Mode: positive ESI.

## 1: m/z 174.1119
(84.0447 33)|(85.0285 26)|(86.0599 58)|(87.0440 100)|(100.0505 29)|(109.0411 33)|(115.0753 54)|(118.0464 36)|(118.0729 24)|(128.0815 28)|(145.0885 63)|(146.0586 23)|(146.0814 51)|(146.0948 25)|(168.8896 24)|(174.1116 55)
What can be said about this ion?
Ion formula C8H16NO3+; adduct and structure open. Confidence 0.99. It comes off at 59 s.
Assigned peaks: m/z 174.1116 C8H16NO3+ precursor; m/z 146.0814 C6H12NO3+ (loss of C2H4); m/z 115.0753 C6H11O2+ (loss of C2H5NO); m/z 87.0440 C4H7O2+ (loss of C4H9NO); m/z 86.0599 C4H8NO+ (loss of C4H8O2); m/z 85.0285 C4H5O2+ (loss of C4H11NO); m/z 84.0447 C4H6NO+ (loss of C4H10O2)

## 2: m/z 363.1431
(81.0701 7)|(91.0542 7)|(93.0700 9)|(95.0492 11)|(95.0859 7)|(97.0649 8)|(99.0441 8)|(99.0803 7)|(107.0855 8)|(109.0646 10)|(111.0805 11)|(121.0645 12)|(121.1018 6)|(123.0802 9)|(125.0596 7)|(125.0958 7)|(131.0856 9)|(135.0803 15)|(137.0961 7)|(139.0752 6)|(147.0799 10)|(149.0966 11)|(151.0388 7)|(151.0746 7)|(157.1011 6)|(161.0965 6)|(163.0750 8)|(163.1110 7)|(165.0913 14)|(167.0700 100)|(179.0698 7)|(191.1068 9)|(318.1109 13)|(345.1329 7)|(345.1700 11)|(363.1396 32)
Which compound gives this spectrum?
Ion formula C19H23O7+; adduct and structure open. Confidence 0.98. It comes off at 171 s.
Assigned peaks: m/z 363.1396 C19H23O7+ precursor; m/z 345.1329 C19H21O6+ (loss of H2O); m/z 318.1109 C17H18O6+•; m/z 191.1068 C12H15O2+ (loss of C7H8O5); m/z 179.0698 C10H11O3+ (loss of C9H12O4); m/z 167.0700 C9H11O3+ (loss of C10H12O4); m/z 165.0913 C10H13O2+ (loss of C9H10O5); m/z 163.1110 C11H15O+; m/z 163.0750 C10H11O2+; m/z 161.0965 C11H13O+; m/z 157.1011 C12H13+; m/z 151.0746 C9H11O2+; m/z 151.0388 C8H7O3+; m/z 149.0966 C10H13O+; m/z 147.0799 C10H11O+; m/z 139.0752 C8H11O2+; m/z 137.0961 C9H13O+; m/z 131.0856 C10H11+; m/z 125.0596 C7H9O2+; m/z 121.0645 C8H9O+; m/z 111.0805 C7H11O+; m/z 109.0646 C7H9O+; m/z 107.0855 C8H11+; m/z 99.0803 C6H11O+; m/z 99.0441 C5H7O2+; m/z 97.0649 C6H9O+; m/z 95.0859 C7H11+; m/z 95.0492 C6H7O+; m/z 93.0700 C7H9+; m/z 91.0542 C7H7+; m/z 81.0701 C6H9+

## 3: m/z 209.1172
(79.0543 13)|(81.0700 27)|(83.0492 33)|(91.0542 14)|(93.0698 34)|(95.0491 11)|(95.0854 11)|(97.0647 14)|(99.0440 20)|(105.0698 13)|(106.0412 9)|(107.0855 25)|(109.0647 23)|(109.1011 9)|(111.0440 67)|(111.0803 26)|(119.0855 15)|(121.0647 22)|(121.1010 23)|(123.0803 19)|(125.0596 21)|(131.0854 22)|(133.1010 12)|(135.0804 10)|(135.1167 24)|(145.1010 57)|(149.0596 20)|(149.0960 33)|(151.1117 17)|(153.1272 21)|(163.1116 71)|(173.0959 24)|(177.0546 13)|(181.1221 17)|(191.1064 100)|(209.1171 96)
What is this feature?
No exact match. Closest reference: 5-(6-Methyl-6-hydroxyheptyl)furan-2(5H)-one, CC(C)(O)CCCCCC1C=CC(=O)O1 ([M+H-H2O]+ 195.1380), shifted by +13.9793 (+O -H2). That gives C12H17O3+. Treat the relationship as a lead only. It comes off at 202 s.
Assigned peaks: m/z 209.1171 C12H17O3+ precursor; m/z 191.1064 C12H15O2+ (loss of H2O); m/z 173.0959 C12H13O+ (loss of 2 H2O); m/z 163.1116 C11H15O+ (loss of CH2O2); m/z 149.0960 C10H13O+ (loss of C2H4O2); m/z 149.0596 C9H9O2+ (loss of C3H8O); m/z 135.1167 C10H15+ (loss of C2H2O3); m/z 131.0854 C10H11+ (loss of C2H6O3); m/z 125.0596 C7H9O2+ (loss of C5H8O); m/z 121.0647 C8H9O+ (loss of C4H8O2); m/z 119.0855 C9H11+ (loss of C3H6O3); m/z 111.0803 C7H11O+ (loss of C5H6O2); m/z 111.0440 C6H7O2+ (loss of C6H10O); m/z 109.1011 C8H13+ (loss of C4H4O3); m/z 109.0647 C7H9O+ (loss of C5H8O2); m/z 107.0855 C8H11+ (loss of C4H6O3); m/z 105.0698 C8H9+ (loss of C4H8O3); m/z 99.0440 C5H7O2+ (loss of C7H10O); m/z 97.0647 C6H9O+ (loss of C6H8O2); m/z 95.0854 C7H11+ (loss of C5H6O3); m/z 95.0491 C6H7O+ (loss of C6H10O2); m/z 93.0698 C7H9+ (loss of C5H8O3); m/z 83.0492 C5H7O+ (loss of C7H10O2); m/z 81.0700 C6H9+ (loss of C6H8O3); m/z 79.0543 C6H7+ (loss of C6H10O3)

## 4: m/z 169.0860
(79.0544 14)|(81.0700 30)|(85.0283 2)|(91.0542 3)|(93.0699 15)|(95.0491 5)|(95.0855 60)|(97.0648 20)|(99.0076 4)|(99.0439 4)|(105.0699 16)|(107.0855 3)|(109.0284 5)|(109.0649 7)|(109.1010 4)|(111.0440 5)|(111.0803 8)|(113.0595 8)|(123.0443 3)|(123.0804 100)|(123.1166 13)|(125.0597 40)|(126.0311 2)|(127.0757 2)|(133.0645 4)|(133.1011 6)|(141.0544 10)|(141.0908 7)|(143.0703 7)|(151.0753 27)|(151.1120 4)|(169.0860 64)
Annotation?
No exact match. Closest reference: 3,4-dihydroxyphenylglycol, OCC(O)c1ccc(O)c(O)c1 ([M+H-H2O]+ 153.0546), shifted by +16.0313 (+CH4). That gives C9H13O3+. The formula is firmer than the structure. It comes off at 213 s.
Assigned peaks: m/z 169.0860 C9H13O3+ precursor; m/z 151.0753 C9H11O2+ (loss of H2O); m/z 141.0908 C8H13O2+ (loss of CO); m/z 127.0757 C7H11O2+ (loss of C2H2O); m/z 125.0597 C7H9O2+ (loss of C2H4O); m/z 123.0443 C7H7O2+ (loss of C2H6O); m/z 111.0803 C7H11O+ (loss of C2H2O2); m/z 111.0440 C6H7O2+ (loss of C3H6O); m/z 109.0649 C7H9O+ (loss of C2H4O2); m/z 109.0284 C6H5O2+ (loss of C3H8O); m/z 107.0855 C8H11+ (loss of CH2O3); m/z 97.0648 C6H9O+ (loss of C3H4O2); m/z 95.0855 C7H11+ (loss of C2H2O3); m/z 95.0491 C6H7O+ (loss of C3H6O2); m/z 93.0699 C7H9+ (loss of C2H4O3); m/z 81.0700 C6H9+ (loss of C3H4O3); m/z 79.0544 C6H7+ (loss of C3H6O3)

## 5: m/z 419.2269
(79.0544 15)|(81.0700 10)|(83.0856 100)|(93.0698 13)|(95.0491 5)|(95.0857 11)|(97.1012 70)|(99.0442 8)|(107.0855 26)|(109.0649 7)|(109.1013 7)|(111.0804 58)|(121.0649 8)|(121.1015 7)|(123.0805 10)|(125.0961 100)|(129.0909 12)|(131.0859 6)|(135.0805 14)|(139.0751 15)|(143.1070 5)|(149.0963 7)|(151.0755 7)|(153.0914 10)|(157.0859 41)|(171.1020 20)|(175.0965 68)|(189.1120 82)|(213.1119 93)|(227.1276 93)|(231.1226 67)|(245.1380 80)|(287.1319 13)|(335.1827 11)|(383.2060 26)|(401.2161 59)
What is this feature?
Best ion formula, uncertain: C20H35O9+. This ion alone may not settle the call. Confidence 0.89. It comes off at 243 s.
Assigned peaks: m/z 401.2161 C20H33O8+ (loss of H2O); m/z 383.2060 C20H31O7+ (loss of 2 H2O); m/z 245.1380 C12H21O5+ (loss of C8H14O4); m/z 231.1226 C11H19O5+ (loss of C9H16O4); m/z 227.1276 C12H19O4+ (loss of C8H16O5); m/z 213.1119 C11H17O4+; m/z 189.1120 C9H17O4+; m/z 175.0965 C8H15O4+; m/z 171.1020 C9H15O3+; m/z 157.0859 C8H13O3+; m/z 153.0914 C9H13O2+; m/z 151.0755 C9H11O2+; m/z 149.0963 C10H13O+; m/z 143.1070 C8H15O2+; m/z 139.0751 C8H11O2+; m/z 131.0859 C10H11+; m/z 129.0909 C7H13O2+; m/z 121.0649 C8H9O+; m/z 111.0804 C7H11O+; m/z 109.1013 C8H13+; m/z 109.0649 C7H9O+; m/z 107.0855 C8H11+; m/z 99.0442 C5H7O2+; m/z 97.1012 C7H13+; m/z 95.0857 C7H11+; m/z 95.0491 C6H7O+; m/z 93.0698 C7H9+; m/z 83.0856 C6H11+; m/z 81.0700 C6H9+; m/z 79.0544 C6H7+

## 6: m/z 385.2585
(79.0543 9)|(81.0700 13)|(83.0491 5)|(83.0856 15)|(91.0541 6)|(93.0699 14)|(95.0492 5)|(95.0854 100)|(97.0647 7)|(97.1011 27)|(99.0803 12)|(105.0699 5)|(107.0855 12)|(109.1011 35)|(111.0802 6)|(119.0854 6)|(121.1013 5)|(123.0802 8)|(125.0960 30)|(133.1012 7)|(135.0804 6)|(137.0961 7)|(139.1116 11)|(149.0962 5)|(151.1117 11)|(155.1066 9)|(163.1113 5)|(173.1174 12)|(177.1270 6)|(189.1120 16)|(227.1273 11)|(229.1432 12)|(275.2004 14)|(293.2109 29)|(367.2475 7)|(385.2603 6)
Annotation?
Best ion formula, uncertain: C21H37O6+. Confidence 0.74. It comes off at 253 s.
Assigned peaks: m/z 385.2603 C21H37O6+ precursor; m/z 367.2475 C21H35O5+ (loss of H2O); m/z 293.2109 C18H29O3+ (loss of C3H8O3); m/z 275.2004 C18H27O2+ (loss of C3H10O4); m/z 229.1432 C12H21O4+ (loss of C9H16O2); m/z 227.1273 C12H19O4+ (loss of C9H18O2); m/z 189.1120 C9H17O4+ (loss of C12H20O2); m/z 177.1270 C12H17O+; m/z 173.1174 C9H17O3+; m/z 163.1113 C11H15O+; m/z 155.1066 C9H15O2+; m/z 151.1117 C10H15O+; m/z 149.0962 C10H13O+; m/z 139.1116 C9H15O+; m/z 137.0961 C9H13O+; m/z 119.0854 C9H11+; m/z 111.0802 C7H11O+; m/z 109.1011 C8H13+; m/z 107.0855 C8H11+; m/z 105.0699 C8H9+; m/z 99.0803 C6H11O+; m/z 97.1011 C7H13+; m/z 97.0647 C6H9O+; m/z 95.0854 C7H11+; m/z 95.0492 C6H7O+; m/z 93.0699 C7H9+; m/z 91.0541 C7H7+; m/z 83.0856 C6H11+; m/z 83.0491 C5H7O+; m/z 81.0700 C6H9+; m/z 79.0543 C6H7+

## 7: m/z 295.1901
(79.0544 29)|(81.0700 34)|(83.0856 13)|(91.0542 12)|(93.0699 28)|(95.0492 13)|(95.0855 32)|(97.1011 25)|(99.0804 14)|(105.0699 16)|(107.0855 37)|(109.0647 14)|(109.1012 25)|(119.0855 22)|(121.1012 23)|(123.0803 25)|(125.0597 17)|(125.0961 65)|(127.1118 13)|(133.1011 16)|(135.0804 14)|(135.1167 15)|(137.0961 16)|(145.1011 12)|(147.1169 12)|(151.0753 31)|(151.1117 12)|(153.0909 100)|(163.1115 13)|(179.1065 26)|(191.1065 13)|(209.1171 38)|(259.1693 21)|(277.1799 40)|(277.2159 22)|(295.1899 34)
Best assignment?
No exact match. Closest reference: Walleminone, C=C1CC(O)C(O)C(C)C(=O)CC2C1CC2(C)C ([M+H]+ 253.1798), shifted by +42.0106 (+C2H2O). Likely C17H26O4, observed as [M+H]+. The link is tentative. It comes off at 283 s.
Assigned peaks: m/z 295.1899 C17H27O4+ precursor; m/z 277.1799 C17H25O3+ (loss of H2O); m/z 259.1693 C17H23O2+ (loss of 2 H2O); m/z 209.1171 C12H17O3+ (loss of C5H10O); m/z 191.1065 C12H15O2+ (loss of C5H12O2); m/z 179.1065 C11H15O2+ (loss of C6H12O2); m/z 163.1115 C11H15O+ (loss of C6H12O3); m/z 153.0909 C9H13O2+ (loss of C8H14O2); m/z 151.1117 C10H15O+ (loss of C7H12O3); m/z 151.0753 C9H11O2+ (loss of C8H16O2); m/z 147.1169 C11H15+ (loss of C6H12O4); m/z 145.1011 C11H13+ (loss of C6H14O4); m/z 137.0961 C9H13O+ (loss of C8H14O3); m/z 135.1167 C10H15+ (loss of C7H12O4); m/z 125.0597 C7H9O2+ (loss of C10H18O2); m/z 119.0855 C9H11+ (loss of C8H16O4); m/z 109.1012 C8H13+ (loss of C9H14O4); m/z 109.0647 C7H9O+ (loss of C10H18O3); m/z 107.0855 C8H11+ (loss of C9H16O4); m/z 105.0699 C8H9+ (loss of C9H18O4); m/z 99.0804 C6H11O+ (loss of C11H16O3); m/z 95.0855 C7H11+; m/z 95.0492 C6H7O+; m/z 93.0699 C7H9+; m/z 91.0542 C7H7+; m/z 83.0856 C6H11+; m/z 81.0700 C6H9+

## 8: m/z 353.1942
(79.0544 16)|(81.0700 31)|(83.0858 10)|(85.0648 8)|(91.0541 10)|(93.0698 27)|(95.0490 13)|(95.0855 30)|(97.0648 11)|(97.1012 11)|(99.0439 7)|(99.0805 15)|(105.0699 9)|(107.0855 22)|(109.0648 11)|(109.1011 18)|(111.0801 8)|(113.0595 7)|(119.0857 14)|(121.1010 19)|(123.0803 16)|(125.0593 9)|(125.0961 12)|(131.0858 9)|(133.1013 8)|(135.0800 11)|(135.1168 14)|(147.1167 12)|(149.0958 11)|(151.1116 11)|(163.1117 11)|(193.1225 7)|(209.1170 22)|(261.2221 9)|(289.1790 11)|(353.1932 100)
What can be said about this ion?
Ion C17H30NaO6+, likely [M+Na]+ of C17H30O6; structure open. This ion alone may not settle the call. Confidence 0.92. It comes off at 284 s.
Assigned peaks: m/z 353.1932 C17H30NaO6+ precursor; m/z 209.1170 C12H17O3+ (loss of C5H13NaO3); m/z 193.1225 C12H17O2+ (loss of C5H13NaO4); m/z 163.1117 C11H15O+ (loss of C6H15NaO5); m/z 151.1116 C10H15O+; m/z 149.0958 C10H13O+; m/z 147.1167 C11H15+; m/z 135.1168 C10H15+; m/z 131.0858 C10H11+; m/z 125.0593 C7H9O2+; m/z 119.0857 C9H11+; m/z 113.0595 C6H9O2+; m/z 111.0801 C7H11O+; m/z 109.1011 C8H13+; m/z 109.0648 C7H9O+; m/z 107.0855 C8H11+; m/z 105.0699 C8H9+; m/z 99.0805 C6H11O+; m/z 99.0439 C5H7O2+; m/z 97.1012 C7H13+; m/z 97.0648 C6H9O+; m/z 95.0855 C7H11+; m/z 95.0490 C6H7O+; m/z 93.0698 C7H9+; m/z 91.0541 C7H7+; m/z 85.0648 C5H9O+; m/z 83.0858 C6H11+; m/z 81.0700 C6H9+; m/z 79.0544 C6H7+

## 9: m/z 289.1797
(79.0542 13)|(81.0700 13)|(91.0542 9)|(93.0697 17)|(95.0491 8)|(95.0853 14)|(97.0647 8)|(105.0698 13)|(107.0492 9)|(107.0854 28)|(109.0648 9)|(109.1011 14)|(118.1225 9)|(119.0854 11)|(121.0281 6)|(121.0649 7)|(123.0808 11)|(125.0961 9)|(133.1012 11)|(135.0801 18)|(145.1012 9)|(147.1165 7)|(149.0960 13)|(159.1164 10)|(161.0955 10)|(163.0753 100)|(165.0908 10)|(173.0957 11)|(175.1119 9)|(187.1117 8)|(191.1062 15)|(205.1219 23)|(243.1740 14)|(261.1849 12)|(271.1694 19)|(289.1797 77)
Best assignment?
Level 3: related to the [M+H-H2O]+ ion of 9a-hydroxy-3,4a,5-trimethyl-5,6,7,8,8a,9-hexahydro-4H-benzo[f][1]benzofuran-2-one, CC1=C2CC3(C)C(C)CCCC3CC2(O)OC1=O, with +C3H4O (+56.0262 Da). That gives C18H25O3+. The formula is firmer than the structure. It comes off at 285 s.
Assigned peaks: m/z 289.1797 C18H25O3+ precursor; m/z 271.1694 C18H23O2+ (loss of H2O); m/z 261.1849 C17H25O2+ (loss of CO); m/z 243.1740 C17H23O+ (loss of CH2O2); m/z 205.1219 C13H17O2+ (loss of C5H8O); m/z 191.1062 C12H15O2+ (loss of C6H10O); m/z 187.1117 C13H15O+ (loss of C5H10O2); m/z 175.1119 C12H15O+ (loss of C6H10O2); m/z 173.0957 C12H13O+ (loss of C6H12O2); m/z 165.0908 C10H13O2+ (loss of C8H12O); m/z 163.0753 C10H11O2+ (loss of C8H14O); m/z 161.0955 C11H13O+ (loss of C7H12O2); m/z 159.1164 C12H15+ (loss of C6H10O3); m/z 149.0960 C10H13O+ (loss of C8H12O2); m/z 147.1165 C11H15+ (loss of C7H10O3); m/z 145.1012 C11H13+ (loss of C7H12O3); m/z 119.0854 C9H11+ (loss of C9H14O3); m/z 109.1011 C8H13+ (loss of C10H12O3); m/z 109.0648 C7H9O+ (loss of C11H16O2); m/z 107.0854 C8H11+ (loss of C10H14O3); m/z 107.0492 C7H7O+ (loss of C11H18O2); m/z 105.0698 C8H9+ (loss of C10H16O3); m/z 95.0853 C7H11+ (loss of C11H14O3); m/z 93.0697 C7H9+ (loss of C11H16O3); m/z 91.0542 C7H7+ (loss of C11H18O3); m/z 81.0700 C6H9+; m/z 79.0542 C6H7+

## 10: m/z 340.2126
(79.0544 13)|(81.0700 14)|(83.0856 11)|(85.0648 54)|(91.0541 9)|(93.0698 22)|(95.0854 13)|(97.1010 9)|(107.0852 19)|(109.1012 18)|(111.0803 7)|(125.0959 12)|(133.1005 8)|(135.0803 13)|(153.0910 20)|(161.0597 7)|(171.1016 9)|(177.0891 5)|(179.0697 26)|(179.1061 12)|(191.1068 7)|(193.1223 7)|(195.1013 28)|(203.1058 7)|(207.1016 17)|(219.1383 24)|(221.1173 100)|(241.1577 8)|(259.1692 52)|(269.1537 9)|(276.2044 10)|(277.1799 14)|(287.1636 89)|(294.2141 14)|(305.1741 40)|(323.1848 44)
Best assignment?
Ion C18H30NO5+, likely [M+NH4]+ of C18H26O5; structure open. Confidence 0.94. It comes off at 313 s.
Assigned peaks: m/z 323.1848 C18H27O5+ (loss of NH3); m/z 305.1741 C18H25O4+ (loss of H2O + NH3); m/z 287.1636 C18H23O3+ (loss of 2 H2O + NH3); m/z 277.1799 C17H25O3+ (loss of CH5NO2); m/z 269.1537 C18H21O2+ (loss of H9NO3); m/z 259.1692 C17H23O2+ (loss of CH7NO3); m/z 241.1577 C17H21O+ (loss of CH9NO4); m/z 221.1173 C13H17O3+ (loss of C5H13NO2); m/z 219.1383 C14H19O2+ (loss of C4H11NO3); m/z 207.1016 C12H15O3+ (loss of C6H15NO2); m/z 195.1013 C11H15O3+ (loss of C7H15NO2); m/z 193.1223 C12H17O2+ (loss of C6H13NO3); m/z 191.1068 C12H15O2+ (loss of C6H15NO3); m/z 179.1061 C11H15O2+ (loss of C7H15NO3); m/z 179.0697 C10H11O3+ (loss of C8H19NO2); m/z 171.1016 C9H15O3+ (loss of C9H15NO2); m/z 161.0597 C10H9O2+ (loss of C8H21NO3); m/z 153.0910 C9H13O2+ (loss of C9H17NO3); m/z 111.0803 C7H11O+; m/z 109.1012 C8H13+; m/z 107.0852 C8H11+; m/z 97.1010 C7H13+; m/z 95.0854 C7H11+; m/z 93.0698 C7H9+; m/z 91.0541 C7H7+; m/z 85.0648 C5H9O+; m/z 83.0856 C6H11+; m/z 81.0700 C6H9+; m/z 79.0544 C6H7+

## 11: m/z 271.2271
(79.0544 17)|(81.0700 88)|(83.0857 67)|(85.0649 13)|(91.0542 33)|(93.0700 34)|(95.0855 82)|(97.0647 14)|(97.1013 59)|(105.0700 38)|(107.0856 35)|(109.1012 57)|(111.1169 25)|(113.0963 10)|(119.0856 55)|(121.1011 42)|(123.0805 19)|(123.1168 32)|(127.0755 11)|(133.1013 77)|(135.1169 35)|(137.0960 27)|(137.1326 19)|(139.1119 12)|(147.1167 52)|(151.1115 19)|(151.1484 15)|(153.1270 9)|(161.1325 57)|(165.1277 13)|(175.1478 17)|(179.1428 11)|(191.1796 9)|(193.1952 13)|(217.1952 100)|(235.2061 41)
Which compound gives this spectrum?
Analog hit: 12-Hydroxy lauric acid | O=C(O)CCCCCCCCCCCO | [M+H]+ | delta +54.0470 | +C4H6. Ion C16H31O3+, neutral C16H30O3. The link is tentative. It comes off at 330 s.
Assigned peaks: m/z 235.2061 C16H27O+ (loss of 2 H2O); m/z 217.1952 C16H25+ (loss of 3 H2O); m/z 193.1952 C14H25+ (loss of C2H6O3); m/z 175.1478 C13H19+ (loss of C3H12O3); m/z 153.1270 C10H17O+ (loss of C6H14O2); m/z 151.1484 C11H19+ (loss of C5H12O3); m/z 147.1167 C11H15+ (loss of C5H16O3); m/z 139.1119 C9H15O+ (loss of C7H16O2); m/z 137.1326 C10H17+ (loss of C6H14O3); m/z 137.0960 C9H13O+ (loss of C7H18O2); m/z 135.1169 C10H15+ (loss of C6H16O3); m/z 123.1168 C9H15+ (loss of C7H16O3); m/z 113.0963 C7H13O+ (loss of C9H18O2); m/z 111.1169 C8H15+ (loss of C8H16O3); m/z 109.1012 C8H13+ (loss of C8H18O3); m/z 107.0856 C8H11+ (loss of C8H20O3); m/z 97.1013 C7H13+ (loss of C9H18O3); m/z 97.0647 C6H9O+ (loss of C10H22O2); m/z 95.0855 C7H11+ (loss of C9H20O3); m/z 93.0700 C7H9+ (loss of C9H22O3); m/z 85.0649 C5H9O+ (loss of C11H22O2); m/z 83.0857 C6H11+ (loss of C10H20O3); m/z 81.0700 C6H9+ (loss of C10H22O3); m/z 79.0544 C6H7+ (loss of C10H24O3)

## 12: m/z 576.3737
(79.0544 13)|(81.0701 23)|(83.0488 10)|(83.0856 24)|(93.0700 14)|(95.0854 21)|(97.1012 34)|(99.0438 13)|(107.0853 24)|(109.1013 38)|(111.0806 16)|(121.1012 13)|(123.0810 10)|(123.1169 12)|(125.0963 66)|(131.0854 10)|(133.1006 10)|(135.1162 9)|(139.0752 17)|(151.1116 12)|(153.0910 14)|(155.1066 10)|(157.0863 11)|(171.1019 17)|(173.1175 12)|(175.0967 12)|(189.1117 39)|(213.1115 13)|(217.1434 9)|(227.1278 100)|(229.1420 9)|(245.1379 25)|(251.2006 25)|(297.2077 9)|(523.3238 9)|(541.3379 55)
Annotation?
Ion C29H54NO10+, likely [M+NH4]+ of C29H50O10; structure open. Confidence 0.91. It comes off at 333 s.
Assigned peaks: m/z 541.3379 C29H49O9+ (loss of H2O + NH3); m/z 523.3238 C29H47O8+ (loss of 2 H2O + NH3); m/z 251.2006 C16H27O2+; m/z 245.1379 C12H21O5+; m/z 227.1278 C12H19O4+; m/z 217.1434 C11H21O4+; m/z 213.1115 C11H17O4+; m/z 189.1117 C9H17O4+; m/z 175.0967 C8H15O4+; m/z 173.1175 C9H17O3+; m/z 171.1019 C9H15O3+; m/z 157.0863 C8H13O3+; m/z 155.1066 C9H15O2+; m/z 153.0910 C9H13O2+; m/z 151.1116 C10H15O+; m/z 139.0752 C8H11O2+; m/z 135.1162 C10H15+; m/z 131.0854 C10H11+; m/z 123.1169 C9H15+; m/z 111.0806 C7H11O+; m/z 109.1013 C8H13+; m/z 107.0853 C8H11+; m/z 99.0438 C5H7O2+; m/z 97.1012 C7H13+; m/z 95.0854 C7H11+; m/z 93.0700 C7H9+; m/z 83.0856 C6H11+; m/z 83.0488 C5H7O+; m/z 81.0701 C6H9+; m/z 79.0544 C6H7+

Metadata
Study organism: Homo sapiens
Instrument: Q Exactive
Preparation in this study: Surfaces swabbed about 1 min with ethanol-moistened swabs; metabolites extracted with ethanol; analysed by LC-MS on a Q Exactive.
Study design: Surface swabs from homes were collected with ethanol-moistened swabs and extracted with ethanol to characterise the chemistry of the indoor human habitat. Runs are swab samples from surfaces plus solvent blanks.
Setting: house
Extract: ethanol
Material: surface swab
Study: Homechem LCMS data
Repository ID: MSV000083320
